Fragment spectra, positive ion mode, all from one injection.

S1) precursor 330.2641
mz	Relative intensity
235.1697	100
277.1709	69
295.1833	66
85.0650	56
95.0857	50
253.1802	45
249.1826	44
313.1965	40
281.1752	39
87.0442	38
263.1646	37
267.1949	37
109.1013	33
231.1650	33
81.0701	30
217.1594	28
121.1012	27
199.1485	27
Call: The ion is C18H36NO4+. Estimated probability 0.91. RT 537 s.
Peak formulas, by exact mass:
- 81.0701 C6H9+
- 85.0650 C5H9O+
- 87.0442 C4H7O2+
- 95.0857 C7H11+
- 109.1013 C8H13+
- 199.1485 C15H19+
- 217.1594 C15H21O+
- 235.1697 C15H23O2+
- 253.1802 C15H25O3+
- 267.1949 C16H27O3+

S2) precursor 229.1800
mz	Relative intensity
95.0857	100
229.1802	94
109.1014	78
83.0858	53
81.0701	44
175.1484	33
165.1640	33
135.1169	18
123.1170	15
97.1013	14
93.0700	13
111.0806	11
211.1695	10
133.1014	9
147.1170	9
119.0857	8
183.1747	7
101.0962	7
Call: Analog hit: Brassylic acid | O=C(O)CCCCCCCCCCCC(=O)O | [M+H-H2O]+ | delta +2.0157 | +H2. Ion formula C13H25O3+. Probably two more hydrogens (a reduced form); the site is not known. The scaffold is a hypothesis. RT 540 s.
Peak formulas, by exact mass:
- 81.0701 C6H9+
- 83.0858 C6H11+
- 93.0700 C7H9+
- 95.0857 C7H11+
- 97.1013 C7H13+
- 101.0962 C6H13O+
- 109.1014 C8H13+
- 111.0806 C7H11O+
- 119.0857 C9H11+
- 123.1170 C9H15+
- 135.1169 C10H15+
- 147.1170 C11H15+
- 165.1640 C12H21+
- 175.1484 C13H19+
- 183.1747 C12H23O+
- 211.1695 C13H23O2+
- 229.1802 C13H25O3+ (precursor)

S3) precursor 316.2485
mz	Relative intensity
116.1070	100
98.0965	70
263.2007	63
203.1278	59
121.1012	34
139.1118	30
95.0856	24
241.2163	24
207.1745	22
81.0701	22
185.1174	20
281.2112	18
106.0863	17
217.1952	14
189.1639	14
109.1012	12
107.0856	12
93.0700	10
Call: The ion is C17H34NO4+. Estimated probability 0.90. RT 547 s.
Peak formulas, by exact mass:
- 81.0701 C6H9+
- 93.0700 C7H9+
- 95.0856 C7H11+
- 107.0856 C8H11+
- 109.1012 C8H13+
- 139.1118 C9H15O+
- 185.1174 C10H17O3+
- 189.1639 C14H21+
- 203.1278 C10H19O4+
- 207.1745 C14H23O+
- 217.1952 C16H25+
- 241.2163 C15H29O2+
- 263.2007 C17H27O2+
- 281.2112 C17H29O3+

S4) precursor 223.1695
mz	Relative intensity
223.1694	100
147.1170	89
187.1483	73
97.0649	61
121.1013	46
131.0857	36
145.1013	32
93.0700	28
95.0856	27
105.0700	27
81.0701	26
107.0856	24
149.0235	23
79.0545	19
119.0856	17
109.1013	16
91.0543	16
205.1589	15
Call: The ion is C14H23O2+. Estimated probability 1.00. RT 539 s.
Peak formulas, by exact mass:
- 79.0545 C6H7+
- 81.0701 C6H9+
- 91.0543 C7H7+
- 93.0700 C7H9+
- 95.0856 C7H11+
- 97.0649 C6H9O+
- 105.0700 C8H9+
- 107.0856 C8H11+
- 109.1013 C8H13+
- 119.0856 C9H11+
- 145.1013 C11H13+
- 147.1170 C11H15+
- 187.1483 C14H19+
- 205.1589 C14H21O+
- 223.1694 C14H23O2+ (precursor)

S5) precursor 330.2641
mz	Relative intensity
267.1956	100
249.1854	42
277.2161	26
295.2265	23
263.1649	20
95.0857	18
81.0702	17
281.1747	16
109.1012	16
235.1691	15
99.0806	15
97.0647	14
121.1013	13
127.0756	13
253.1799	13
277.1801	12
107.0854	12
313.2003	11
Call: C18H36NO4+; most likely C18H32O4 as [M+NH4]+. No structure assigned. Estimated probability 0.91. RT 543 s.
Peak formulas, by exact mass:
- 81.0702 C6H9+
- 95.0857 C7H11+
- 97.0647 C6H9O+
- 99.0806 C6H11O+
- 107.0854 C8H11+
- 109.1012 C8H13+
- 127.0756 C7H11O2+
- 235.1691 C15H23O2+
- 249.1854 C16H25O2+
- 253.1799 C15H25O3+
- 267.1956 C16H27O3+
- 277.2161 C18H29O2+
- 295.2265 C18H31O3+

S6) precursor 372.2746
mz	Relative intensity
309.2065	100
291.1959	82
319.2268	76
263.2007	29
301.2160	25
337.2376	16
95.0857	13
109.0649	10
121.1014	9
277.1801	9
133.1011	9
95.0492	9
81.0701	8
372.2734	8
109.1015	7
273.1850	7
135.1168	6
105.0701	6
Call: The ion is C20H38NO5+. Estimated probability 1.00. RT 542 s.
Peak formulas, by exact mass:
- 81.0701 C6H9+
- 95.0492 C6H7O+
- 95.0857 C7H11+
- 105.0701 C8H9+
- 109.0649 C7H9O+
- 109.1015 C8H13+
- 135.1168 C10H15+
- 263.2007 C17H27O2+
- 273.1850 C18H25O2+
- 277.1801 C17H25O3+
- 291.1959 C18H27O3+
- 301.2160 C20H29O2+
- 309.2065 C18H29O4+
- 319.2268 C20H31O3+
- 337.2376 C20H33O4+
- 372.2734 C20H38NO5+ (precursor)

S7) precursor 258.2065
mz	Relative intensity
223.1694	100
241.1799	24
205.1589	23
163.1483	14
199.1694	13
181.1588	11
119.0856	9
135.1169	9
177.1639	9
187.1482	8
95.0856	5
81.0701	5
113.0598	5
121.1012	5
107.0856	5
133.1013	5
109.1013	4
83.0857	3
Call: The ion is C14H28NO3+. Estimated probability 1.00. RT 530 s.
Peak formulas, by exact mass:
- 81.0701 C6H9+
- 95.0856 C7H11+
- 107.0856 C8H11+
- 109.1013 C8H13+
- 113.0598 C6H9O2+
- 119.0856 C9H11+
- 135.1169 C10H15+
- 163.1483 C12H19+
- 177.1639 C13H21+
- 181.1588 C12H21O+
- 187.1482 C14H19+
- 199.1694 C12H23O2+
- 205.1589 C14H21O+
- 223.1694 C14H23O2+
- 241.1799 C14H25O3+

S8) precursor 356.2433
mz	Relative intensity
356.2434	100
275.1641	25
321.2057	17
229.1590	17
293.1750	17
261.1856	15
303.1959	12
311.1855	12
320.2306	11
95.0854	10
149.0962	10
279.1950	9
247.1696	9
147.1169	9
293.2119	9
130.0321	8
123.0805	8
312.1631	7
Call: Ion formula probably C19H34NO5+. Estimated probability 0.76. RT 538 s.
Peak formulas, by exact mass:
- 95.0854 C7H11+
- 123.0805 C8H11O+
- 147.1169 C11H15+
- 149.0962 C10H13O+
- 229.1590 C16H21O+
- 247.1696 C16H23O2+
- 261.1856 C17H25O2+
- 275.1641 C17H23O3+
- 279.1950 C17H27O3+
- 293.1750 C17H25O4+
- 293.2119 C18H29O3+
- 303.1959 C19H27O3+
- 311.1855 C17H27O5+
- 321.2057 C19H29O4+
- 356.2434 C19H34NO5+ (precursor)

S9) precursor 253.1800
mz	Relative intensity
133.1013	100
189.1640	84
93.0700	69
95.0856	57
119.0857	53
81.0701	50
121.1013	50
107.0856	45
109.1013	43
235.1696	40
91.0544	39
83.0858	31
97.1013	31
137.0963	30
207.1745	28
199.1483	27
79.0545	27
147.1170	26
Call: The ion is C15H25O3+. Estimated probability 1.00. RT 552 s.
Peak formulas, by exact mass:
- 79.0545 C6H7+
- 81.0701 C6H9+
- 83.0858 C6H11+
- 91.0544 C7H7+
- 93.0700 C7H9+
- 95.0856 C7H11+
- 97.1013 C7H13+
- 107.0856 C8H11+
- 109.1013 C8H13+
- 119.0857 C9H11+
- 137.0963 C9H13O+
- 147.1170 C11H15+
- 189.1640 C14H21+
- 199.1483 C15H19+
- 207.1745 C14H23O+
- 235.1696 C15H23O2+

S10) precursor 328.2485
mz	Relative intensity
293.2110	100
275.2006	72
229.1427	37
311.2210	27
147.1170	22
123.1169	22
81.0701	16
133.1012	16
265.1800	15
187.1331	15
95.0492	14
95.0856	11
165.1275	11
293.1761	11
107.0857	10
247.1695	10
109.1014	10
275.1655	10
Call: C18H34NO4+; most likely C18H30O4 as [M+NH4]+. No structure assigned. Estimated probability 0.91. RT 543 s.
Peak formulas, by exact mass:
- 81.0701 C6H9+
- 95.0492 C6H7O+
- 95.0856 C7H11+
- 107.0857 C8H11+
- 109.1014 C8H13+
- 123.1169 C9H15+
- 147.1170 C11H15+
- 165.1275 C11H17O+
- 187.1331 C10H19O3+
- 229.1427 C12H21O4+
- 247.1695 C16H23O2+
- 265.1800 C16H25O3+
- 275.2006 C18H27O2+
- 293.2110 C18H29O3+

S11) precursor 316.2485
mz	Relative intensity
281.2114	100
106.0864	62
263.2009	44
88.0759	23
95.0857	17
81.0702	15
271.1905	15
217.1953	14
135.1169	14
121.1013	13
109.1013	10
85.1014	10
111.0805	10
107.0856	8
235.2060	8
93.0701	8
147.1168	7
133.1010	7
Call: The ion is C17H34NO4+. Estimated probability 1.00. RT 553 s.
Peak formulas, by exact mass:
- 81.0702 C6H9+
- 85.1014 C6H13+
- 93.0701 C7H9+
- 95.0857 C7H11+
- 107.0856 C8H11+
- 109.1013 C8H13+
- 111.0805 C7H11O+
- 135.1169 C10H15+
- 147.1168 C11H15+
- 217.1953 C16H25+
- 235.2060 C16H27O+
- 263.2009 C17H27O2+
- 271.1905 C15H27O4+
- 281.2114 C17H29O3+

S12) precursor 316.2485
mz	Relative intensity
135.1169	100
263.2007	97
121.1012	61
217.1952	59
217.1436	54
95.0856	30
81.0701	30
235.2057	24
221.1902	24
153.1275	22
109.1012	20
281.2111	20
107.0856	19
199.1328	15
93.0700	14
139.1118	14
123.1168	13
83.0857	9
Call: The ion is C17H34NO4+. Estimated probability 1.00. RT 541 s.
Peak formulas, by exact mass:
- 81.0701 C6H9+
- 83.0857 C6H11+
- 93.0700 C7H9+
- 95.0856 C7H11+
- 107.0856 C8H11+
- 109.1012 C8H13+
- 123.1168 C9H15+
- 135.1169 C10H15+
- 139.1118 C9H15O+
- 153.1275 C10H17O+
- 199.1328 C11H19O3+
- 217.1436 C11H21O4+
- 217.1952 C16H25+
- 221.1902 C15H25O+
- 235.2057 C16H27O+
- 263.2007 C17H27O2+
- 281.2111 C17H29O3+

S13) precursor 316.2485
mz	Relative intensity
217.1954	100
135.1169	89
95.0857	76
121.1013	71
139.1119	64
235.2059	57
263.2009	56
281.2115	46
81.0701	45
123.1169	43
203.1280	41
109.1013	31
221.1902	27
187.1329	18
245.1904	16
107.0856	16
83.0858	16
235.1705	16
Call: The ion is C17H34NO4+. Estimated probability 1.00. RT 536 s.
Peak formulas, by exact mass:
- 81.0701 C6H9+
- 83.0858 C6H11+
- 95.0857 C7H11+
- 107.0856 C8H11+
- 109.1013 C8H13+
- 123.1169 C9H15+
- 135.1169 C10H15+
- 139.1119 C9H15O+
- 187.1329 C10H19O3+
- 203.1280 C10H19O4+
- 217.1954 C16H25+
- 221.1902 C15H25O+
- 235.2059 C16H27O+
- 245.1904 C17H25O+
- 263.2009 C17H27O2+
- 281.2115 C17H29O3+

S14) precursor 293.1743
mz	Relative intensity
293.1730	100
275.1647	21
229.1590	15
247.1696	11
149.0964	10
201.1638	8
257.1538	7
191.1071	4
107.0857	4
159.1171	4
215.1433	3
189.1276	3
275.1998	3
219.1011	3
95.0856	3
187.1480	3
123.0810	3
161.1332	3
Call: Unknown. RT 539 s.

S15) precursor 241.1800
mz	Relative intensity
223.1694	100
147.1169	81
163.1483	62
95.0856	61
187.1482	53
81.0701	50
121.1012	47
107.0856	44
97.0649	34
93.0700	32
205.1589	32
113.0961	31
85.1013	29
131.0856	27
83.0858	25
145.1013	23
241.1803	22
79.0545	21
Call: Level 3: related to FA 18:2;O, with -C4H8 (-56.0626 Da). So [M+H]+ of C14H24O3. Suggests C4H8 fewer (shorter chain). The formula is firmer than the structure. RT 538 s.
Peak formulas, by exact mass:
- 79.0545 C6H7+
- 81.0701 C6H9+
- 83.0858 C6H11+
- 93.0700 C7H9+
- 95.0856 C7H11+
- 97.0649 C6H9O+
- 107.0856 C8H11+
- 131.0856 C10H11+
- 145.1013 C11H13+
- 147.1169 C11H15+
- 163.1483 C12H19+
- 187.1482 C14H19+
- 205.1589 C14H21O+
- 223.1694 C14H23O2+
- 241.1803 C14H25O3+ (precursor)

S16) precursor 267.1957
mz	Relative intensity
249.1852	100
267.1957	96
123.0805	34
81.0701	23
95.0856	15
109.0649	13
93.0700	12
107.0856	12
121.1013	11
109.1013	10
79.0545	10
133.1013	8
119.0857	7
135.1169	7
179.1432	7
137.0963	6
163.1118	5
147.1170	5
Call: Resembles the [M+H-2H2O]+ spectrum of FA 18:2;O3 (m/z 293.2111); the precursor differs by -C2H2. That gives C16H27O3+. Treat the relationship as a lead only. RT 546 s.
Peak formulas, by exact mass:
- 79.0545 C6H7+
- 81.0701 C6H9+
- 93.0700 C7H9+
- 95.0856 C7H11+
- 107.0856 C8H11+
- 109.0649 C7H9O+
- 109.1013 C8H13+
- 119.0857 C9H11+
- 123.0805 C8H11O+
- 135.1169 C10H15+
- 137.0963 C9H13O+
- 147.1170 C11H15+
- 163.1118 C11H15O+
- 249.1852 C16H25O2+
- 267.1957 C16H27O3+ (precursor)

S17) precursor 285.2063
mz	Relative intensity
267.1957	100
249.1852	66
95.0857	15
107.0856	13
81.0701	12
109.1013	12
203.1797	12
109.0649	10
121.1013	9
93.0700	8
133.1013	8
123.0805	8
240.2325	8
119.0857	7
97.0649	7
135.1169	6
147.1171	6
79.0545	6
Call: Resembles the [M+H-H2O]+ spectrum of FA 18:2;O3 (m/z 311.2217); the precursor differs by -C2H2. Ion formula C16H29O4+. The scaffold is a hypothesis. RT 545 s.
Peak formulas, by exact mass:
- 79.0545 C6H7+
- 81.0701 C6H9+
- 93.0700 C7H9+
- 95.0857 C7H11+
- 97.0649 C6H9O+
- 107.0856 C8H11+
- 109.0649 C7H9O+
- 109.1013 C8H13+
- 119.0857 C9H11+
- 123.0805 C8H11O+
- 135.1169 C10H15+
- 147.1171 C11H15+
- 203.1797 C15H23+
- 249.1852 C16H25O2+
- 267.1957 C16H27O3+

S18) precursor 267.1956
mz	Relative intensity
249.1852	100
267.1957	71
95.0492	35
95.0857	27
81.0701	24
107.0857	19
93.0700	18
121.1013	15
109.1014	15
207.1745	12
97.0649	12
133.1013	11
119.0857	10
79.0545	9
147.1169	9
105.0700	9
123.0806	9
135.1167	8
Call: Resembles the [M+H-2H2O]+ spectrum of FA 18:2;O3 (m/z 293.2111); the precursor differs by -C2H2. That gives C16H27O3+. The scaffold is a hypothesis. RT 540 s.
Peak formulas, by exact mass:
- 79.0545 C6H7+
- 81.0701 C6H9+
- 93.0700 C7H9+
- 95.0492 C6H7O+
- 95.0857 C7H11+
- 97.0649 C6H9O+
- 105.0700 C8H9+
- 107.0857 C8H11+
- 109.1014 C8H13+
- 119.0857 C9H11+
- 123.0806 C8H11O+
- 135.1167 C10H15+
- 147.1169 C11H15+
- 249.1852 C16H25O2+
- 267.1957 C16H27O3+ (precursor)

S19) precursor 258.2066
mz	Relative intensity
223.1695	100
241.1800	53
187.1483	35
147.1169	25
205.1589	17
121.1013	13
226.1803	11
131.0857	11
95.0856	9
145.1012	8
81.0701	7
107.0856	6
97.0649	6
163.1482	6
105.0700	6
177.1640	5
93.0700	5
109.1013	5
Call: The ion is C14H28NO3+. Estimated probability 1.00. RT 543 s.
Peak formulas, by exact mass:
- 81.0701 C6H9+
- 93.0700 C7H9+
- 95.0856 C7H11+
- 97.0649 C6H9O+
- 105.0700 C8H9+
- 107.0856 C8H11+
- 109.1013 C8H13+
- 131.0857 C10H11+
- 145.1012 C11H13+
- 147.1169 C11H15+
- 163.1482 C12H19+
- 177.1640 C13H21+
- 187.1483 C14H19+
- 205.1589 C14H21O+
- 223.1695 C14H23O2+
- 226.1803 C13H24NO2+
- 241.1800 C14H25O3+

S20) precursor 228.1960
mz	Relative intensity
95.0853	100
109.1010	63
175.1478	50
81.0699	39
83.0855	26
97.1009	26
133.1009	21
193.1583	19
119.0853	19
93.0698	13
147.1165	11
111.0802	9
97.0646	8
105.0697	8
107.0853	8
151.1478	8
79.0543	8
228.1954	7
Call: The ion is C13H26NO2+. Estimated probability 1.00. RT 550 s.
Peak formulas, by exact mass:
- 79.0543 C6H7+
- 81.0699 C6H9+
- 83.0855 C6H11+
- 93.0698 C7H9+
- 95.0853 C7H11+
- 97.0646 C6H9O+
- 97.1009 C7H13+
- 105.0697 C8H9+
- 107.0853 C8H11+
- 109.1010 C8H13+
- 111.0802 C7H11O+
- 119.0853 C9H11+
- 147.1165 C11H15+
- 151.1478 C11H19+
- 175.1478 C13H19+
- 193.1583 C13H21O+
- 228.1954 C13H26NO2+ (precursor)

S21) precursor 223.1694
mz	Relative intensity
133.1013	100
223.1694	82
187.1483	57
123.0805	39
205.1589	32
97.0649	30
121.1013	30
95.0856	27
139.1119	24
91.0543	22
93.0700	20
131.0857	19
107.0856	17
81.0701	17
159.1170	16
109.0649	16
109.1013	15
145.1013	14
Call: The ion is C14H23O2+. Estimated probability 1.00. RT 549 s.
Peak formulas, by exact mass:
- 81.0701 C6H9+
- 91.0543 C7H7+
- 93.0700 C7H9+
- 95.0856 C7H11+
- 97.0649 C6H9O+
- 107.0856 C8H11+
- 109.0649 C7H9O+
- 109.1013 C8H13+
- 123.0805 C8H11O+
- 139.1119 C9H15O+
- 145.1013 C11H13+
- 159.1170 C12H15+
- 187.1483 C14H19+
- 205.1589 C14H21O+
- 223.1694 C14H23O2+ (precursor)

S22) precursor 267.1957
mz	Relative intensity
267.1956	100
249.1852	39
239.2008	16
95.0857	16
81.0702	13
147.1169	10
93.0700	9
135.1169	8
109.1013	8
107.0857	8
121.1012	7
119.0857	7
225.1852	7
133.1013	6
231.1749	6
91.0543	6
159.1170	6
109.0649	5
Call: Level 3: related to the [M+H]+ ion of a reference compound, CC1=C(CCC(C)CC(=O)O)C2(C)CCCC(C)(C)C2C(=O)C1, with -C4H6 (-54.0470 Da). Likely C16H26O3, observed as [M+H]+. The formula is firmer than the structure. RT 535 s.
Peak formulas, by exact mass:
- 81.0702 C6H9+
- 91.0543 C7H7+
- 93.0700 C7H9+
- 95.0857 C7H11+
- 107.0857 C8H11+
- 109.0649 C7H9O+
- 109.1013 C8H13+
- 119.0857 C9H11+
- 135.1169 C10H15+
- 147.1169 C11H15+
- 231.1749 C16H23O+
- 249.1852 C16H25O2+
- 267.1956 C16H27O3+ (precursor)

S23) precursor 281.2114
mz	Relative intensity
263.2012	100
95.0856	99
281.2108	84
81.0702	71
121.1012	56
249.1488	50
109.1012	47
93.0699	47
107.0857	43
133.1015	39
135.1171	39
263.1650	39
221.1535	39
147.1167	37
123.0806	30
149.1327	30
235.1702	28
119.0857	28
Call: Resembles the [M+H-2H2O]+ spectrum of FA 18:2;O3 (m/z 293.2111); the precursor differs by -C. That gives C17H29O3+. The formula is firmer than the structure. RT 554 s.
Peak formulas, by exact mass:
- 81.0702 C6H9+
- 93.0699 C7H9+
- 95.0856 C7H11+
- 107.0857 C8H11+
- 109.1012 C8H13+
- 119.0857 C9H11+
- 123.0806 C8H11O+
- 135.1171 C10H15+
- 147.1167 C11H15+
- 149.1327 C11H17+
- 263.2012 C17H27O2+
- 281.2108 C17H29O3+ (precursor)

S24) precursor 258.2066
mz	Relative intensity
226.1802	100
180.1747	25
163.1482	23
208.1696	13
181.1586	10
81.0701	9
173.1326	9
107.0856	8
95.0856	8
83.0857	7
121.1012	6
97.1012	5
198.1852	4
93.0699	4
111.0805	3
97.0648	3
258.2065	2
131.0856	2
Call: The ion is C14H28NO3+. Estimated probability 1.00. RT 537 s.
Peak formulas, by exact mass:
- 81.0701 C6H9+
- 83.0857 C6H11+
- 95.0856 C7H11+
- 97.1012 C7H13+
- 107.0856 C8H11+
- 163.1482 C12H19+
- 173.1326 C13H17+
- 180.1747 C12H22N+
- 181.1586 C12H21O+
- 198.1852 C12H24NO+
- 208.1696 C13H22NO+
- 226.1802 C13H24NO2+
- 258.2065 C14H28NO3+ (precursor)

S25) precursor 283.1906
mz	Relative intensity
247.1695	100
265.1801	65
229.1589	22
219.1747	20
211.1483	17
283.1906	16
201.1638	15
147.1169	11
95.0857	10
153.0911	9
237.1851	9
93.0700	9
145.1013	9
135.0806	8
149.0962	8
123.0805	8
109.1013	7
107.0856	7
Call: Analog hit: FA 18:2;O3 | [M+H-H2O]+ | delta -28.0313 | -C2H4. That gives C16H27O4+. Treat the relationship as a lead only. RT 532 s.
Peak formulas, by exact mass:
- 93.0700 C7H9+
- 95.0857 C7H11+
- 107.0856 C8H11+
- 109.1013 C8H13+
- 123.0805 C8H11O+
- 135.0806 C9H11O+
- 145.1013 C11H13+
- 147.1169 C11H15+
- 149.0962 C10H13O+
- 201.1638 C15H21+
- 211.1483 C16H19+
- 229.1589 C16H21O+
- 247.1695 C16H23O2+
- 265.1801 C16H25O3+
- 283.1906 C16H27O4+ (precursor)

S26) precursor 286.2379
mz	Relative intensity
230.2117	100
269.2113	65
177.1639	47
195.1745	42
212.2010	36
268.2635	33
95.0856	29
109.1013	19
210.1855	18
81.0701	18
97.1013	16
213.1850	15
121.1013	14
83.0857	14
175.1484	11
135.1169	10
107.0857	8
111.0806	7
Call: The ion is C16H32NO3+. Estimated probability 0.97. RT 545 s.
Peak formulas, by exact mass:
- 81.0701 C6H9+
- 83.0857 C6H11+
- 95.0856 C7H11+
- 97.1013 C7H13+
- 107.0857 C8H11+
- 109.1013 C8H13+
- 111.0806 C7H11O+
- 135.1169 C10H15+
- 175.1484 C13H19+
- 177.1639 C13H21+
- 195.1745 C13H23O+
- 210.1855 C13H24NO+
- 212.2010 C13H26NO+
- 213.1850 C13H25O2+
- 230.2117 C13H28NO2+
- 269.2113 C16H29O3+

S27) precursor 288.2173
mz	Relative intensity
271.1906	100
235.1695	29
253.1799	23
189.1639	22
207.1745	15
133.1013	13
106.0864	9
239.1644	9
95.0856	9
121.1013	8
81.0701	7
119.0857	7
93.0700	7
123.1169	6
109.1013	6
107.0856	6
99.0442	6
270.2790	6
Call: The ion is C15H30NO4+. Estimated probability 1.00. RT 553 s.
Peak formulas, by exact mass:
- 81.0701 C6H9+
- 93.0700 C7H9+
- 95.0856 C7H11+
- 99.0442 C5H7O2+
- 107.0856 C8H11+
- 109.1013 C8H13+
- 119.0857 C9H11+
- 123.1169 C9H15+
- 189.1639 C14H21+
- 207.1745 C14H23O+
- 235.1695 C15H23O2+
- 239.1644 C14H23O3+
- 253.1799 C15H25O3+
- 271.1906 C15H27O4+

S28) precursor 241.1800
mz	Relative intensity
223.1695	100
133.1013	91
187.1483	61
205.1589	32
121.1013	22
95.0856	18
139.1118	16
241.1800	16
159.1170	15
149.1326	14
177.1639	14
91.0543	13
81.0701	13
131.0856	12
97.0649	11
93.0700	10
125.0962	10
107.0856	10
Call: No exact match. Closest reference: FA 18:2;O ([M+H]+ 297.2424), shifted by -56.0626 (-C4H8). Ion C14H25O3+, neutral C14H24O3. The scaffold is a hypothesis. RT 550 s.
Peak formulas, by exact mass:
- 81.0701 C6H9+
- 91.0543 C7H7+
- 93.0700 C7H9+
- 95.0856 C7H11+
- 97.0649 C6H9O+
- 107.0856 C8H11+
- 125.0962 C8H13O+
- 131.0856 C10H11+
- 139.1118 C9H15O+
- 149.1326 C11H17+
- 159.1170 C12H15+
- 177.1639 C13H21+
- 187.1483 C14H19+
- 205.1589 C14H21O+
- 223.1695 C14H23O2+
- 241.1800 C14H25O3+ (precursor)

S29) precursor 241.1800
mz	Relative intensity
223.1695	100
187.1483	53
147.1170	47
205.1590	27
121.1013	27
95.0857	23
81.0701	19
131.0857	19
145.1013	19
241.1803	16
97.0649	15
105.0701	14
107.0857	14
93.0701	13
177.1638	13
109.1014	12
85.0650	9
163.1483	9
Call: The ion is C14H25O3+. Estimated probability 0.98. RT 544 s.
Peak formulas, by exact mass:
- 81.0701 C6H9+
- 85.0650 C5H9O+
- 93.0701 C7H9+
- 95.0857 C7H11+
- 97.0649 C6H9O+
- 105.0701 C8H9+
- 107.0857 C8H11+
- 109.1014 C8H13+
- 131.0857 C10H11+
- 145.1013 C11H13+
- 147.1170 C11H15+
- 163.1483 C12H19+
- 177.1638 C13H21+
- 187.1483 C14H19+
- 205.1590 C14H21O+
- 223.1695 C14H23O2+
- 241.1803 C14H25O3+ (precursor)

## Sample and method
Source given for the study: Ocean Environmental Samples
Instrument: Q Exactive
Study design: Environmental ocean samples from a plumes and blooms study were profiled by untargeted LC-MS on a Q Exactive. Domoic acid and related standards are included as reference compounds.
Method: Q Exactive LC-MS
Study: 220420 PlumesBlooms EnvMetabOrbi
Accession: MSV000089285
